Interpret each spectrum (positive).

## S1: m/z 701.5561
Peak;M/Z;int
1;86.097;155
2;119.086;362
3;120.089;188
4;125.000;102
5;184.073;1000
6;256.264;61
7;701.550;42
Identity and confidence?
[M+H]+ of SM 34:2;O2, C39H77N2O6P (rule-based lipid annotation). Observed at 673 s.
Peak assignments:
  256.264 C16H34NO+
  184.073 C5H15NO4P+
  119.086 C9H11+
  86.097 C5H12N+

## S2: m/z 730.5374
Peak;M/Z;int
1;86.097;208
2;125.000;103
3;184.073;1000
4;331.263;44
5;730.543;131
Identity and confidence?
Lipid: PC 32:2 (C40H76NO8P, [M+H]+). Observed at 656 s.
Peak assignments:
  730.543 precursor
  331.263 C22H35O2+
  184.073 C5H15NO4P+
  125.000 C2H6O4P+
  86.097 C5H12N+

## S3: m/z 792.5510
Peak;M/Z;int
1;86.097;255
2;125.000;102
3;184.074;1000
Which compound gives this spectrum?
Composition C45H79NO8P+; not identified further. Likely class: Glycerophospholipids. (p = 0.99). Observed at 659 s.
Peak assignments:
  184.074 C5H15NO4P+
  125.000 C2H6O4P+
  86.097 C5H12N+

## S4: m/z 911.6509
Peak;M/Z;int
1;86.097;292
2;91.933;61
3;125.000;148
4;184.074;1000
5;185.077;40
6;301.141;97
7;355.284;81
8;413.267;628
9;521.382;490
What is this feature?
Not annotated. Observed at 632 s.

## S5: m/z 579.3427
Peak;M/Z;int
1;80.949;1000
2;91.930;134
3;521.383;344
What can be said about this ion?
No annotation. Observed at 634 s.

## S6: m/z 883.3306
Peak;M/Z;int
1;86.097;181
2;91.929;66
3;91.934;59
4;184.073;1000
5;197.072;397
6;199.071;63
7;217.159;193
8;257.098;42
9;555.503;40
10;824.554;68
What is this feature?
Unassigned. Observed at 661 s.

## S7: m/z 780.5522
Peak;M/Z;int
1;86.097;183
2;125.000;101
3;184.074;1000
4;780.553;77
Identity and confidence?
phosphatidylcholine; PC 36:5; C44H78NO8P; [M+H]+. Only the total of carbons and double bonds is known. Observed at 648 s.
Peak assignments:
  780.553 precursor
  184.074 C5H15NO4P+
  125.000 C2H6O4P+
  86.097 C5H12N+

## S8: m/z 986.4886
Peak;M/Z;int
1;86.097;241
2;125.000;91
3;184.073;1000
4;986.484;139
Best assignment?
No annotation. Observed at 651 s.

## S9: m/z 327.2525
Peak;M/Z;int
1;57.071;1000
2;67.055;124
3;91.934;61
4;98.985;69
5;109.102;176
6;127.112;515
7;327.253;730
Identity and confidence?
Composition C19H35O4+; not identified further. Possibly formed in the source. (p = 0.99). Observed at 639 s.
Peak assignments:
  327.253 precursor
  127.112 C8H15O+
  109.102 C8H13+
  67.055 C5H7+
  57.071 C4H9+

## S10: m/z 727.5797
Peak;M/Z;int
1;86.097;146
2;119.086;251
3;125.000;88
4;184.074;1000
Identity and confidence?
Likely formula C41H79N2O6P ([M+H]+, ion C41H80N2O6P+). Likely class: Sphingolipids. (p = 0.96). Observed at 668 s.
Peak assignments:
  184.074 C5H15NO4P+
  119.086 C9H11+
  86.097 C5H12N+

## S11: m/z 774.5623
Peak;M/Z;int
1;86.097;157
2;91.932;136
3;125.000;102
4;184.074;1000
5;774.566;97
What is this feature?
Composition C42H81NO9P+; not identified further. Likely class: Glycerophospholipids. (p = 0.95). Observed at 659 s.
Peak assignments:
  774.566 precursor
  184.074 C5H15NO4P+
  125.000 C2H6O4P+
  86.097 C5H12N+

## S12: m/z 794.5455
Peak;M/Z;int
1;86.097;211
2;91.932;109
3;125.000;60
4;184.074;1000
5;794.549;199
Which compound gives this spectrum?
Not annotated. Observed at 654 s.

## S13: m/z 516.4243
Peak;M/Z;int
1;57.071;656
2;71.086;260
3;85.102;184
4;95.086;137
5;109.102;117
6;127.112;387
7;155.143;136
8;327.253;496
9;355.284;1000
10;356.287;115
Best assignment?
Likely formula C29H54O6 ([M+NH4]+, ion C29H58NO6+). Likely class: Glycerolipids. (p = 0.97). Observed at 674 s.
Peak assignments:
  355.284 C21H39O4+
  327.253 C19H35O4+
  155.143 C10H19O+
  127.112 C8H15O+
  109.102 C8H13+
  95.086 C7H11+
  85.102 C6H13+
  71.086 C5H11+
  57.071 C4H9+

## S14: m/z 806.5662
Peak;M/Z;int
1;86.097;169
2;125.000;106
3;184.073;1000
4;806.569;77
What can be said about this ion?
PC 38:6, C46H80NO8P, [M+H]+; phosphatidylcholine by its class-specific fragments. Sum composition; the individual chains are not resolved. Observed at 670 s.
Peak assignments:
  806.569 precursor
  184.073 C5H15NO4P+
  125.000 C2H6O4P+
  86.097 C5H12N+

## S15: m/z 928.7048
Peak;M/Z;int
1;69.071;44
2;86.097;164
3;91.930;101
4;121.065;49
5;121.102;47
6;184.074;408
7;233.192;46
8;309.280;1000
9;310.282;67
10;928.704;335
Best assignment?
No confident match or formula. Observed at 642 s.

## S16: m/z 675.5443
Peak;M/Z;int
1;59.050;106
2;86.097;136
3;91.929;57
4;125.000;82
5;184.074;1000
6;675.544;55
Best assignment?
[M+H]+ of SM 32:1;O2, C37H75N2O6P (rule-based lipid annotation). Sum composition; the individual chains are not resolved. Observed at 662 s.
Peak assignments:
  675.544 precursor
  184.074 C5H15NO4P+
  125.000 C2H6O4P+
  86.097 C5H12N+
  59.050 C3H7O+

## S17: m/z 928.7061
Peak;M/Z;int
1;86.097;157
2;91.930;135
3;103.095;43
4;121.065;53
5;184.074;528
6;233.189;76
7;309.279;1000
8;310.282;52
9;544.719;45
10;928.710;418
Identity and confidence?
Not annotated. Observed at 652 s.

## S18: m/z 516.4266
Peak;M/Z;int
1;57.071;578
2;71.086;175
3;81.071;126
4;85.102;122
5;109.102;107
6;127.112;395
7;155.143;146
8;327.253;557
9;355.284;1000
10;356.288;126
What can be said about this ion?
Likely formula C29H54O6 ([M+NH4]+, ion C29H58NO6+). (p = 0.98). Observed at 619 s.
Peak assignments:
  355.284 C21H39O4+
  327.253 C19H35O4+
  155.143 C10H19O+
  127.112 C8H15O+
  109.102 C8H13+
  85.102 C6H13+
  81.071 C6H9+
  71.086 C5H11+
  57.071 C4H9+

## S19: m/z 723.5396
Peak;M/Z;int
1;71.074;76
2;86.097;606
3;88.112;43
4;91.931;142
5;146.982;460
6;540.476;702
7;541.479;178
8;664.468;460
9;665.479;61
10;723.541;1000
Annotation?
[M+Na]+ of SM 34:2;O2, C39H77N2O6P. (p = 0.98). Observed at 635 s.
Peak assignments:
  723.541 precursor
  664.468 C36H68NNaO6P+ (loss of C3H9N)
  88.112 C5H14N+
  86.097 C5H12N+

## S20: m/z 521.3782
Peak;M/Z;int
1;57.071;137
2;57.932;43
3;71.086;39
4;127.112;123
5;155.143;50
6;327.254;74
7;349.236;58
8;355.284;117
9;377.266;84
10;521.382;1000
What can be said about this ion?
Likely formula C29H54O6 ([M+Na]+, ion C29H54NaO6+). Likely class: Glycerolipids. (p = 0.99). Observed at 638 s.
Peak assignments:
  521.382 precursor
  377.266 C21H38NaO4+
  349.236 C19H34NaO4+
  155.143 C10H19O+
  127.112 C8H15O+
  71.086 C5H11+
  57.071 C4H9+

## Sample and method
Species: Homo sapiens
MS platform: Q-Exactive
Preparation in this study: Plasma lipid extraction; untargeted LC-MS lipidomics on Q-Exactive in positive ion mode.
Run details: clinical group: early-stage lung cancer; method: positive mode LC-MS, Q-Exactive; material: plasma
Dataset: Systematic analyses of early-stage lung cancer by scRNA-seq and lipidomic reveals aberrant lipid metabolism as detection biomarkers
